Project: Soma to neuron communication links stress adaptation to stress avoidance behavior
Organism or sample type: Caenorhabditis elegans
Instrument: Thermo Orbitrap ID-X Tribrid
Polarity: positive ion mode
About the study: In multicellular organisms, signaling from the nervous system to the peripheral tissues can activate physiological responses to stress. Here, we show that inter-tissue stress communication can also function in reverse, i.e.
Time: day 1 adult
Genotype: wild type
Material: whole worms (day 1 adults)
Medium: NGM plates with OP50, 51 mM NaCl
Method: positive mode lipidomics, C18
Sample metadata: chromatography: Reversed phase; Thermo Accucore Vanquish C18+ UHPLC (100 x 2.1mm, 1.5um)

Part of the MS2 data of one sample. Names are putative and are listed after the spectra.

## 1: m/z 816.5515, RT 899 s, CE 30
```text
1) productMz: 98.906 I: 0.094
2) productMz: 120.966 I: 0.324
3) productMz: 164.009 I: 0.413 label: C2H8NNaO4P+
4) productMz: 173.060 I: 0.097 label: C11H9O2+
5) productMz: 184.073 I: 1.000
6) productMz: 185.078 I: 0.161
7) productMz: 653.543 I: 0.131
8) productMz: 675.529 I: 0.729
9) productMz: 773.509 I: 0.180 label: C43H75NaO8P+
```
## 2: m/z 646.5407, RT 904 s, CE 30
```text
1) productMz: 81.070 I: 0.089 label: C6H9+
2) productMz: 95.085 I: 0.113 label: C7H11+
3) productMz: 109.101 I: 0.097 label: C8H13+
4) productMz: 131.086 I: 0.117 label: C10H11+
5) productMz: 159.117 I: 0.089 label: C12H15+
6) productMz: 201.164 I: 0.190 label: C15H21+
7) productMz: 267.211 I: 0.117 label: C20H27+
8) productMz: 285.221 I: 0.102 label: C20H29O+
9) productMz: 327.289 I: 1.000 label: C20H39O3+
10) productMz: 359.257 I: 0.141 label: C23H35O3+
```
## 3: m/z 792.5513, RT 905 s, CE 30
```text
1) productMz: 86.096 I: 0.034
2) productMz: 120.966 I: 0.033
3) productMz: 164.009 I: 0.053 label: C2H8NNaO4P+
4) productMz: 184.073 I: 1.000
5) productMz: 185.077 I: 0.100
6) productMz: 629.549 I: 0.033
7) productMz: 651.533 I: 0.065
```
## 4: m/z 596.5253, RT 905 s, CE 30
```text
1) productMz: 83.085 I: 0.216 label: C6H11+
2) productMz: 204.006 I: 0.248
3) productMz: 311.258 I: 0.825 label: C19H35O3+
4) productMz: 325.274 I: 1.000
5) productMz: 339.290 I: 0.736
6) productMz: 561.489 I: 0.728
7) productMz: 566.330 I: 0.246
```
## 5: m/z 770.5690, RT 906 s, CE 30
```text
1) productMz: 81.070 I: 0.070 label: C6H9+
2) productMz: 85.101 I: 0.039
3) productMz: 93.070 I: 0.056 label: C7H9+
4) productMz: 95.085 I: 0.084 label: C7H11+
5) productMz: 107.085 I: 0.043 label: C8H11+
6) productMz: 109.101 I: 0.058 label: C8H13+
7) productMz: 163.148 I: 0.047 label: C12H19+
8) productMz: 332.294 I: 0.040
9) productMz: 629.550 I: 1.000 label: C41H73O4+
10) productMz: 630.554 I: 0.101
```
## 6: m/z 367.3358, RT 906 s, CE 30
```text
1) productMz: 81.069 I: 0.208 label: C6H9+
2) productMz: 95.086 I: 0.293 label: C7H11+
3) productMz: 121.101 I: 0.265 label: C9H13+
4) productMz: 131.085 I: 0.217 label: C10H11+
5) productMz: 133.101 I: 0.197 label: C10H13+
6) productMz: 145.101 I: 0.720 label: C11H13+
7) productMz: 147.117 I: 0.221 label: C11H15+
8) productMz: 159.117 I: 0.606 label: C12H15+
9) productMz: 173.132 I: 0.261 label: C13H17+
10) productMz: 367.335 I: 1.000 label: precursor
```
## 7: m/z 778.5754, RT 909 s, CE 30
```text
1) productMz: 105.052 I: 0.238
2) productMz: 119.086 I: 0.299 label: C9H11+
3) productMz: 184.074 I: 1.000 label: C5H15NO4P+
4) productMz: 361.274 I: 0.773
5) productMz: 373.902 I: 0.223
6) productMz: 418.309 I: 0.479
7) productMz: 458.815 I: 0.305
```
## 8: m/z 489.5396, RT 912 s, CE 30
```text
1) productMz: 57.070 I: 0.588 label: C4H9+
2) productMz: 59.060 I: 0.144
3) productMz: 69.070 I: 0.492 label: C5H9+
4) productMz: 71.086 I: 0.497 label: C5H11+
5) productMz: 83.085 I: 0.669 label: C6H11+
6) productMz: 85.101 I: 0.392 label: C6H13+
7) productMz: 88.112 I: 0.137
8) productMz: 97.101 I: 1.000 label: C7H13+
9) productMz: 111.117 I: 0.748 label: C8H15+
10) productMz: 125.133 I: 0.233 label: C9H17+
```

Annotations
1 (816.5515): Composition C45H80NNaO8P+; not identified further. Likely class: Glycerophospholipids. Another ion of the same compound would help confirm this.
2 (646.5407): diacylglycerol; DG 17:0_20:5; C40H68O5; [M+NH4]+.
3 (792.5513): Composition C43H80NNaO8P+; not identified further. Likely class: Glycerophospholipids. Another ion of the same compound would help confirm this.
4 (596.5253): diacylglycerol; DG 33:2; C36H66O5; [M+NH4]+.
5 (770.5690): Fragments are those of a phosphatidylethanolamine. Mass fits PE 38:3, C43H80NO8P, as [M+H]+.
6 (367.3358): Composition C27H43+; not identified further.
7 (778.5754): Composition C45H81NO7P+; not identified further. Likely class: Glycerophospholipids.
8 (489.5396): Precursor ion composition C35H69+; no structure assigned.
